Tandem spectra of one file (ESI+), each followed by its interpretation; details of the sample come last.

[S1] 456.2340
129.1023 (19)  225.1234 (7) [C11H17N2O3+]  229.1342 (11) [C14H17N2O+]  229.1548 (36) [C11H21N2O3+]  255.1339 (10) [C12H19N2O4+]  275.1392 (100) [C15H19N2O3+]  276.1429 (12)  277.1547 (7) [C15H21N2O3+]  294.1814 (35) [C15H24N3O3+]  318.1814 (10) [C17H24N3O3+]  336.1919 (15) [C17H26N3O4+]  355.1656 (6) [C20H23N2O4+]  372.1921 (52) [C20H26N3O4+ (CH8O4 lost)]  373.1953 (8)  384.1921 (11) [C21H26N3O4+ (H8O4 lost)]  402.2026 (23) [C21H28N3O5+ (3 H2O lost)]  403.1864 (12) [C21H27N2O6+ (2 H2O + NH3 lost)]  420.2131 (12) [C21H30N3O6+ (2 H2O lost)]
Ion C21H34N3O8+, likely [M+H]+ of C21H33N3O8; structure open. Estimated probability 0.98. Observed at 39 s.

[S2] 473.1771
116.0706 (6) [C5H10NO2+]  129.1023 (16)  136.0758 (35) [C8H10NO+]  148.0606 (11) [C5H10NO4+]  160.0757 (9) [C10H10NO+]  178.0864 (100) [C10H12NO2+]  179.0896 (7)  229.1549 (17) [C11H21N2O3+]  242.1865 (8)  245.1135 (6) [C10H17N2O5+]  247.1290 (10) [C10H19N2O5+]  276.0870 (8) [C14H14NO5+]  294.0972 (7) [C14H16NO6+]  307.1292 (7) [C15H19N2O5+]  311.1239 (28) [C14H19N2O6+]  353.1346 (61) [C16H21N2O7+]  354.1382 (9)  389.1344 (21) [C19H21N2O7+ (CH8O4 lost)]
Ion C20H29N2O11+, likely [M+H]+ of C20H28N2O11; structure open. Class: Carboxylic acids and derivatives. Estimated probability 0.95. Observed at 39 s.

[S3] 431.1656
110.0713 (11)  129.1023 (22)  152.0819 (16)  182.0813 (48) [C9H12NO3+]  223.1079 (11) [C11H15N2O3+]  229.1549 (100) [C11H21N2O3+]  230.1586 (14)  231.1706 (18) [C11H23N2O3+]  247.1079 (18) [C13H15N2O3+]  269.1133 (34) [C12H17N2O5+]  269.1610 (11)  293.1131 (29) [C14H17N2O5+]  293.1607 (15)  311.1221 (42)  311.1717 (30)  347.1245 (13) [C17H19N2O6+ (CH8O4 lost)]  347.1709 (13) [C16H27O8+ (C2N2O2 lost)]  395.1927 (18)
Ion C18H27N2O10+, likely [M+H]+ of C18H26N2O10; structure open. Estimated probability 0.97. Observed at 41 s.

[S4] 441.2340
110.0713 (3)  116.0706 (6) [C5H10NO2+]  169.1336 (10) [C9H17N2O+]  178.0863 (13) [C10H12NO2+]  189.0758 (3)  197.1285 (5) [C10H17N2O2+]  215.1392 (4)  237.0869 (5) [C11H13N2O4+]  245.1133 (100) [C10H17N2O5+]  246.1169 (6)  261.0905 (5)  279.1349 (6) [C14H19N2O4+]  285.0905 (6)  321.1447 (14) [C16H21N2O5+]  357.1451 (7)  405.1658 (8)
Ion C20H33N4O7+, likely [M+H]+ of C20H32N4O7; structure open. Class: Polypeptides. Estimated probability 0.98. Observed at 44 s.
Possible structures for C20H32N4O7 [M+H]+ (probability): CC(C)C(NC(=O)C1CCCN1)C(=O)N1CCCC1C(=O)NC(CCC(=O)O)C(=O)O (in silico), p=0.14 | none of these, p=0.86

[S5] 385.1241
166.0863 (91) [C9H12NO2+]  167.0896 (5)  180.1019 (6) [C10H14NO2+]  181.1335 (9) [C10H17N2O+]  210.0760 (100) [C10H12NO4+]  211.0795 (6)  215.1391 (5)  225.0871 (5) [C10H13N2O4+]  225.1232 (5) [C11H17N2O3+]  227.1390 (16)  272.1717 (12)  295.1288 (12) [C14H19N2O5+ (C2H2O4 lost)]  301.1183 (25)  323.1240 (6) [C15H19N2O6+ (CH2O3 lost)]  325.1753 (6)  341.1343 (62) [C15H21N2O7+ (CO2 lost)]  342.1376 (7)  349.1392 (5)
Formula C16H20N2O9 ([M+H]+), rings plus double bonds: 8. No structure assigned. Observed at 52 s.

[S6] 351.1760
116.0706 (68) [C5H10NO2+]  129.1022 (8)  132.1019 (61) [C6H14NO2+]  136.0758 (35) [C8H10NO+]  143.1180 (46) [C7H15N2O+]  167.1180 (19) [C9H15N2O+]  171.1129 (8) [C8H15N2O2+]  173.1286 (7) [C8H17N2O2+]  176.1069 (10) [C11H14NO+]  185.1285 (40) [C9H17N2O2+]  189.1234 (70) [C8H17N2O3+]  207.1129 (45) [C11H15N2O2+]  208.1162 (10)  213.1235 (13) [C10H17N2O3+]  221.1285 (10) [C12H17N2O2+]  231.1340 (100) [C10H19N2O4+]  232.1378 (8)  267.1340 (64) [C13H19N2O4+ (CH8O4 lost)]
Ion C14H27N2O8+, likely [M+H]+ of C14H26N2O8; structure open. Class: Carboxylic acids and derivatives. Estimated probability 0.98. Observed at 56 s.

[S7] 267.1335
120.0808 (34)  165.0547 (3)  166.0863 (100) [C9H12NO2+]  167.0896 (5)  203.1179 (4) [C12H15N2O+ (CH2O2 + H2O lost)]  220.1333 (22)  221.1282 (21) [C12H17N2O2+ (CH2O2 lost)]  221.1370 (4)  249.1235 (10) [C13H17N2O3+ (H2O lost)]  267.1335 (22) [C13H19N2O4+ (precursor)]
The ion is C13H19N2O4+. Class: Carboxylic acids and derivatives. May be an in-source fragment. Estimated probability 1.00. Observed at 57 s.

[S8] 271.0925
118.0862 (4)  139.0865 (6) [C7H11N2O+]  142.0498 (4) [C6H8NO3+]  183.0764 (6) [C8H11N2O3+ (C3H4O3 lost)]  183.1127 (13) [C9H15N2O2+ (C2O4 lost)]  211.1440 (8)  229.0819 (100) [C9H13N2O5+ (C2H2O lost)]  229.1179 (6)  230.0854 (6)  271.0923 (5) [C11H15N2O6+ (precursor)]
Best ion formula, uncertain: C11H15N2O6+. Estimated probability 0.66. Observed at 57 s.

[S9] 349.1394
116.0706 (100) [C5H10NO2+]  129.1022 (10)  132.1019 (8) [C6H14NO2+]  136.0757 (42) [C8H10NO+]  171.0765 (11) [C7H11N2O3+]  173.1285 (7)  188.0707 (9) [C11H10NO2+]  189.0870 (10) [C7H13N2O4+]  207.1129 (69) [C11H15N2O2+]  217.0819 (10) [C8H13N2O5+]  229.0977 (10) [C13H13N2O2+]  235.1079 (7) [C12H15N2O3+]  244.1180 (8) [C11H18NO5+]  251.1004 (7)  257.1497 (13)  285.0761 (13) [C16H13O5+ (CH8N2O lost)]  332.1131 (10) [C17H18NO6+ (NH3 lost)]  349.1397 (8) [C17H21N2O6+ (precursor)]
The ion is C17H21N2O6+. Estimated probability 0.96. Observed at 58 s.

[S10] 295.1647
120.0808 (100)  121.0841 (6)  129.1022 (7)  136.0758 (17) [C8H10NO+]  139.0390 (8) [C7H7O3+]  148.0604 (19) [C5H10NO4+]  162.0914 (8) [C10H12NO+]  164.0930 (5)  165.0548 (15) [C9H9O3+]  166.0864 (7) [C9H12NO2+]  182.0449 (20) [C8H8NO4+]  182.0812 (52) [C9H12NO3+]  185.0444 (6)  249.1602 (4) [C14H21N2O2+ (CH2O2 lost)]  259.0813 (13)  260.0849 (6)  276.1456 (4)  295.1649 (17) [C15H23N2O4+ (precursor)]
Ion C15H23N2O4+, likely [M+H]+ of C15H22N2O4; structure open. Estimated probability 0.93. Observed at 60 s.

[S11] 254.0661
120.0808 (10)  166.0863 (21) [C9H12NO2+ (C2O4 lost)]  180.0655 (4) [C9H10NO3+ (C2H2O3 lost)]  207.1128 (7)  208.0604 (26) [C10H10NO4+ (CH2O2 lost)]  236.0554 (100) [C11H10NO5+ (H2O lost)]  237.0588 (7)
Ion C11H12NO6+, likely [M+H]+ of C11H11NO6; structure open. Estimated probability 0.89. Observed at 61 s.

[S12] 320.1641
104.0528 (15) [C4H10NS+]  110.0965 (5) [C7H12N+]  129.1021 (4)  155.1179 (3)  172.1154 (27) [C9H18NS+]  173.1285 (26) [C8H17N2O2+]  186.1125 (4)  189.1233 (14) [C8H17N2O3+]  217.1370 (100) [C10H21N2OS+]  218.1406 (7)  245.1318 (10) [C11H21N2O2S+ (C2H5NO2 lost)]  303.1337 (3)  303.1703 (9)
Ion C13H26N3O4S+, likely [M+H]+ of C13H25N3O4S; structure open. Estimated probability 0.99. Observed at 61 s.
Possible structures for C13H25N3O4S [M+H]+ (probability): Met-Leu-Gly, CSCCC(N)C(=O)NC(CC(C)C)C(=O)NCC(=O)O, p=0.11 | Met-Ile-Gly, CCC(C)C(NC(=O)C(N)CCSC)C(=O)NCC(=O)O, p=0.08 | none of these, p=0.81

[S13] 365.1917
110.0713 (4)  128.1070 (35) [C7H14NO+]  129.1022 (8)  132.1019 (23) [C6H14NO2+]  157.1336 (12) [C8H17N2O+]  181.1335 (8) [C10H17N2O+]  199.1441 (24) [C10H19N2O2+]  203.1391 (45) [C9H19N2O3+]  223.1554 (10)  227.1391 (9) [C11H19N2O3+]  235.1441 (4) [C13H19N2O2+]  245.1497 (100) [C11H21N2O4+]  246.1535 (10)  251.1503 (14)  281.1497 (43) [C14H21N2O4+ (CH8O4 lost)]  282.1530 (4)  311.1604 (4) [C15H23N2O5+ (3 H2O lost)]  329.1713 (5) [C15H25N2O6+ (2 H2O lost)]
Ion C15H29N2O8+, likely [M+H]+ of C15H28N2O8; structure open. Estimated probability 0.90. Observed at 66 s.

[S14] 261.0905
102.0549 (8) [C4H8NO2+]  104.0528 (13) [C4H10NS+]  130.0499 (19) [C5H8NO3+]  132.1019 (100) [C6H14NO2+]  133.0317 (17) [C5H9O2S+]  150.0583 (70) [C5H12NO2S+]  167.0815 (92) [C8H11N2O2+ (C2H6O2S lost)]  195.0763 (7) [C9H11N2O3+ (CH6OS lost)]  197.1284 (13) [C10H17N2O2+ (O2S lost)]  198.1124 (21) [C10H16NO3+ (HNOS lost)]  203.0814 (7)  213.0869 (63) [C9H13N2O4+ (CH4S lost)]  215.0849 (8) [C9H15N2O2S+ (CH2O2 lost)]  215.1392 (7)  243.1339 (8)  244.1180 (23)  245.0920 (30)  261.0904 (7) [C10H17N2O4S+ (precursor)]
Ion C10H17N2O4S+, likely [M+H]+ of C10H16N2O4S; structure open. Class: Carboxylic acids and derivatives. Estimated probability 0.98. Observed at 69 s.

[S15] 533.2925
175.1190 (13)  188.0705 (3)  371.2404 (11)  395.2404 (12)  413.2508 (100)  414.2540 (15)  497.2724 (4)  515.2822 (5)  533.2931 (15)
Unknown. Observed at 70 s.

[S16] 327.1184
116.0706 (3)  139.0867 (4)  166.0863 (70) [C9H12NO2+]  167.0897 (4)  183.1492 (8)  185.0921 (5) [C8H13N2O3+]  188.0682 (4)  210.0761 (100) [C10H12NO4+]  211.0797 (8)  211.1441 (8) [C11H19N2O2+]  213.1234 (20) [C10H17N2O3+]  236.0554 (6) [C11H10NO5+ (C3H9NO2 lost)]  237.1235 (5) [C12H17N2O3+ (C2H2O4 lost)]  281.1132 (8) [C13H17N2O5+ (CH2O2 lost)]  283.1289 (43) [C13H19N2O5+ (CO2 lost)]  284.1319 (5)  285.1210 (9)  327.1192 (3) [C14H19N2O7+ (precursor)]
Ion C14H19N2O7+, likely [M+H]+ of C14H18N2O7; structure open. Estimated probability 0.93. Observed at 76 s.

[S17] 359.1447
110.0600 (7) [C6H8NO+]  116.0706 (8) [C5H10NO2+]  118.0862 (20) [C5H12NO2+]  129.1022 (11)  132.1019 (10) [C6H14NO2+]  152.0707 (9) [C8H10NO2+]  181.0972 (7) [C9H13N2O2+]  183.1492 (100) [C10H19N2O+]  184.0968 (50) [C9H14NO3+]  184.1526 (17)  199.1805 (9)  209.0921 (9) [C10H13N2O3+]  211.1441 (34) [C11H19N2O2+]  212.0917 (32) [C10H14NO4+]  261.1445 (14) [C11H21N2O5+ (C4H2O3 lost)]  278.1216 (10)  295.1288 (11) [C14H19N2O5+ (CH2O2 + H2O lost)]  341.1342 (17) [C15H21N2O7+ (H2O lost)]
Ion C15H23N2O8+, likely [M+H]+ of C15H22N2O8; structure open. Estimated probability 0.92. Observed at 83 s.

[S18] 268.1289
110.0713 (92) [C5H8N3+]  112.0869 (5) [C5H10N3+]  120.0808 (15)  121.0840 (4)  156.0769 (100) [C6H10N3O2+]  157.0801 (3)  166.0862 (5)  194.1289 (4) [C10H16N3O+ (C2H2O3 lost)]  221.1285 (3)  222.1237 (58) [C11H16N3O2+ (CH2O2 lost)]  223.1275 (5)  227.1390 (3)  250.1183 (5) [C12H16N3O3+ (H2O lost)]  268.1290 (95) [C12H18N3O4+ (precursor)]
Level 3: related to the [M+H]+ ion of a known compound, CCCCC(=O)NC(Cc1c[nH]cn1)C(=O)O, with +CO (+27.9949 Da). (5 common, 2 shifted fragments) So [M+H]+ of C12H17N3O4. The scaffold is a hypothesis. Observed at 93 s.

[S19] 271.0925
139.0864 (12) [C7H11N2O+]  183.0762 (21) [C8H11N2O3+ (C3H4O3 lost)]  229.0817 (100) [C9H13N2O5+ (C2H2O lost)]  230.0852 (5)  271.0921 (6) [C11H15N2O6+ (precursor)]
The ion is C11H15N2O6+. Estimated probability 1.00. Observed at 94 s.

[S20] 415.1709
102.0550 (19) [C4H8NO2+]  120.0808 (19)  129.1023 (6)  162.0914 (5) [C10H12NO+]  166.0863 (100) [C9H12NO2+]  167.0895 (5)  207.1129 (18) [C11H15N2O2+]  231.1129 (32) [C13H15N2O2+]  235.1078 (15) [C12H15N2O3+]  245.1133 (17) [C10H17N2O5+]  249.1236 (12) [C13H17N2O3+]  253.1184 (71) [C12H17N2O4+]  254.1219 (6)  259.1078 (6)  277.1184 (62) [C14H17N2O4+]  278.1219 (6)  295.1289 (31) [C14H19N2O5+]  331.1289 (30) [C17H19N2O5+ (CH8O4 lost)]
Ion C18H27N2O9+, likely [M+H]+ of C18H26N2O9; structure open. Class: Carboxylic acids and derivatives. Estimated probability 0.98. Observed at 94 s.

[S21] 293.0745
188.0706 (26)  189.0740 (5)  205.0971 (21)  206.1007 (4)  246.1237 (5)  249.0846 (100) [C10H14N2NaO4+ (CO2 lost)]  250.0882 (7)  293.0743 (18) [C11H14N2NaO6+ (precursor)]
Ion C11H14N2NaO6+, likely [M+Na]+ of C11H14N2O6; structure open. Estimated probability 0.90. Observed at 94 s.

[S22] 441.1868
112.0757 (97) [C6H10NO+]  113.0790 (4)  129.1022 (4)  196.0968 (5) [C10H14NO3+]  214.1074 (5) [C10H16NO4+]  224.0918 (5) [C11H14NO4+]  232.1180 (6) [C10H18NO5+]  245.1132 (4) [C10H17N2O5+]  275.1389 (7) [C15H19N2O3+]  279.1340 (40) [C14H19N2O4+]  280.1382 (4)  303.1340 (6) [C16H19N2O4+]  321.1445 (100) [C16H21N2O5+]  322.1481 (13)  357.1445 (4)  405.1657 (77) [C20H25N2O7+ (2 H2O lost)]  406.1691 (12)
Ion C20H29N2O9+, likely [M+H]+ of C20H28N2O9; structure open. Class: Carboxylic acids and derivatives. Estimated probability 0.97. Observed at 96 s.

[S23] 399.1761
120.0808 (15)  129.1022 (8)  166.0863 (100) [C9H12NO2+]  167.0897 (6)  191.1178 (7) [C11H15N2O+]  208.0969 (10) [C11H14NO3+]  215.1180 (9) [C13H15N2O+]  233.1286 (28) [C13H17N2O2+]  237.1234 (50) [C12H17N2O3+]  244.0969 (6)  261.1235 (19) [C14H17N2O3+]  268.1405 (5)  269.1284 (5) [C16H17N2O2+]  279.1340 (79) [C14H19N2O4+]  280.1375 (6)  286.1510 (31)  315.1340 (48) [C17H19N2O4+ (CH8O4 lost)]  316.1375 (5)
Ion C18H27N2O8+, likely [M+H]+ of C18H26N2O8; structure open. Estimated probability 0.99. Observed at 98 s.

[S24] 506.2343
112.0757 (81) [C6H10NO+]  129.1022 (22)  169.1336 (44) [C9H17N2O+]  197.1284 (71) [C10H17N2O2+]  211.1441 (100) [C11H19N2O2+]  221.1285 (55) [C12H17N2O2+]  232.1180 (23) [C10H18NO5+]  239.1391 (62) [C12H19N2O3+]  247.1290 (30) [C10H19N2O5+]  295.1653 (29) [C15H23N2O4+]  310.1761 (28) [C15H24N3O4+]  323.1601 (24) [C16H23N2O5+]  344.1817 (71) [C15H26N3O6+]  386.1924 (43) [C17H28N3O7+]  407.2288 (17) [C19H35O9+ (C2HN3O2 lost)]  422.1923 (53) [C20H28N3O7+ (CH8O4 lost)]  452.2022 (20) [C21H30N3O8+ (3 H2O lost)]  470.2136 (97) [C21H32N3O9+ (2 H2O lost)]
Ion C21H36N3O11+, likely [M+H]+ of C21H35N3O11; structure open. Estimated probability 0.90. Observed at 104 s.

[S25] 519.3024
129.1022 (21)  147.1128 (27) [C6H15N2O2+]  183.1493 (22) [C10H19N2O+]  211.1442 (14) [C11H19N2O2+]  214.1074 (18) [C10H16NO4+]  239.1392 (11) [C12H19N2O3+]  255.1341 (16) [C12H19N2O4+]  327.1917 (11) [C16H27N2O5+]  355.2340 (17)  357.2498 (93) [C17H33N4O4+]  358.2534 (10)  381.2498 (50)  435.2602 (28)  447.2603 (49)  465.2709 (100) [C23H37N4O6+ (3 H2O lost)]  466.2741 (22)  483.2813 (33) [C23H39N4O7+ (2 H2O lost)]  501.2924 (16) [C23H41N4O8+ (H2O lost)]
Ion C23H43N4O9+, likely [M+H]+ of C23H42N4O9; structure open. Estimated probability 0.91. Observed at 106 s.

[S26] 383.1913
110.0713 (38) [C5H8N3+]  116.0706 (4)  120.0809 (5)  127.0866 (12) [C6H11N2O+]  129.1022 (12)  136.0757 (7) [C8H10NO+]  155.0815 (9) [C7H11N2O2+]  156.0768 (100) [C6H10N3O2+]  157.0802 (4)  173.1285 (9) [C8H17N2O2+]  182.0809 (3)  200.1280 (7) [C10H18NO3+]  213.1234 (7) [C10H17N2O3+]  229.1548 (3)  251.1506 (5) [C12H19N4O2+]  269.1611 (11) [C12H21N4O3+]  365.1824 (5) [C17H25N4O5+ (H2O lost)]  383.1933 (12) [C17H27N4O6+ (precursor)]
Ion C17H27N4O6+, likely [M+H]+ of C17H26N4O6; structure open. Estimated probability 0.94. Observed at 112 s.
Possible structures for C17H26N4O6 [M+H]+ (probability): CC(C)CC(NC(=O)CCCC(=O)O)C(=O)NC(Cc1cnc[nH]1)C(=O)O (in silico), p=0.14 | none of these, p=0.86

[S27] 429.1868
110.0713 (11)  116.0706 (53) [C5H10NO2+]  120.0808 (19)  129.1022 (29)  166.0863 (100) [C9H12NO2+]  221.1288 (11) [C12H17N2O2+]  227.1393 (35) [C11H19N2O3+]  245.1286 (22) [C14H17N2O2+]  249.1234 (15) [C13H17N2O3+]  263.1392 (12) [C14H19N2O3+]  267.1340 (69) [C13H19N2O4+]  271.1403 (22)  273.1236 (16)  291.1340 (74) [C15H19N2O4+]  309.1446 (53) [C15H21N2O5+]  345.1446 (25) [C18H21N2O5+ (CH8O4 lost)]  384.2260 (24)  385.2274 (9)
Ion C19H29N2O9+, likely [M+H]+ of C19H28N2O9; structure open. Estimated probability 0.91. Observed at 115 s.

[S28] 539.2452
110.0713 (11)  112.0757 (44) [C6H10NO+]  116.0705 (7) [C5H10NO2+]  120.0808 (17)  129.1022 (20)  136.0758 (9) [C8H10NO+]  196.0968 (8) [C10H14NO3+]  215.1391 (54) [C10H19N2O3+]  257.1497 (100) [C12H21N2O4+]  258.1535 (7)  293.1495 (8) [C15H21N2O4+]  323.1599 (8)  341.1709 (61) [C16H25N2O6+]  342.1741 (7)  380.1929 (9) [C16H30NO9+]  407.1208 (11) [C19H21NO9+•]  503.2238 (65) [C22H35N2O11+ (2 H2O lost)]  504.2267 (11)
Ion C22H39N2O13+, likely [M+H]+ of C22H38N2O13; structure open. Estimated probability 0.95. Observed at 117 s.

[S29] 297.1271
120.0808 (100)  121.0841 (5)  136.0757 (6) [C8H10NO+]  137.0790 (6)  150.0584 (15) [C5H12NO2S+ (piece *NC(CCSC)C(=O)O)]  203.1179 (6) [C12H15N2O+ (C2H6O2S lost)]  297.1266 (3) [C14H21N2O3S+ (precursor)]
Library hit: H-Phe-Met-OH; C14H20N2O3S; [M+H]+; CSCCC(NC(=O)C(N)Cc1ccccc1)C(=O)O. Observed at 118 s.

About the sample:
Organism: Paenibacillus sp. OV031
MS platform: Q Exactive
Sample: strain: Paenibacillus sp. OV031; method: C18 reverse phase, positive mode, Q Exactive; medium: R2A; material: culture supernatant; extract: methanol-water (1:1)
Data set: Populus trees 153 microbial isolates
Keywords: Populus tree, Plant-microbiome
MassIVE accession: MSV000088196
